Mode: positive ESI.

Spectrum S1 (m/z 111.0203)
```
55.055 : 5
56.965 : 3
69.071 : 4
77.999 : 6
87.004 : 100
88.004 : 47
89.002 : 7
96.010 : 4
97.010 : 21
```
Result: Not annotated. Retention 6.1 min.

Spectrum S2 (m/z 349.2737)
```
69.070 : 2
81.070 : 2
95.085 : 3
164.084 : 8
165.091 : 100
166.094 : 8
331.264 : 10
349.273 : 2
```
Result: The ion is C22H37O3+. Estimated probability 0.97. Retention 6.1 min.
Assigned peaks: 165.091 C10H13O2+; 331.264 C22H35O2+ loss of H2O; 349.273 precursor

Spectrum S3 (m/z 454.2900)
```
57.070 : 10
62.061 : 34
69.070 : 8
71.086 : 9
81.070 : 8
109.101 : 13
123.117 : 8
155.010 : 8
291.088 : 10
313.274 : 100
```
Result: [M+H]+ of LPE 16:0, C21H44NO7P (rule-based lipid annotation). The spectrum gives chain length, not branching or attachment site. Retention 6.1 min.
Assigned peaks: 57.070 C4H9+; 62.061 C2H8NO+; 69.070 C5H9+; 71.086 C5H11+; 81.070 C6H9+; 109.101 C8H13+; 123.117 C9H15+; 155.010 C3H8O5P+; 313.274 C19H37O3+

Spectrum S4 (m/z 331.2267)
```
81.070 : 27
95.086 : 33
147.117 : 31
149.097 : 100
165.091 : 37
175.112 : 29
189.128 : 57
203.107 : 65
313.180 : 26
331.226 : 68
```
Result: The ion is C21H31O3+. Estimated probability 1.00. Retention 6.2 min.
Assigned peaks: 81.070 C6H9+; 95.086 C7H11+; 147.117 C11H15+; 149.097 C10H13O+; 165.091 C10H13O2+; 175.112 C12H15O+; 189.128 C13H17O+; 203.107 C13H15O2+; 331.226 precursor

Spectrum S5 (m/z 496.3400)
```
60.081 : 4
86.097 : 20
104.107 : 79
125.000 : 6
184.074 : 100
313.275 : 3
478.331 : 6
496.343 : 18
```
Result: LPC 16:0, C24H50NO7P, [M+H]+; lysophosphatidylcholine by its class-specific fragments. Retention 6.2 min.
Assigned peaks: 86.097 C5H12N+; 104.107 C5H14NO+; 125.000 C2H6O4P+; 184.074 C5H15NO4P+; 478.331 C24H49NO6P+ loss of H2O; 496.343 precursor

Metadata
Organism: Rattus norvegicus
MS platform: Q Exactive
Preparation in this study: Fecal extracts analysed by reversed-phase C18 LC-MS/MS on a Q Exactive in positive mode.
Treatment: control diet
Material: feces
Setting: chronic disruption of rhythms
Dataset: ONR Primary - Rat - fecal
Repository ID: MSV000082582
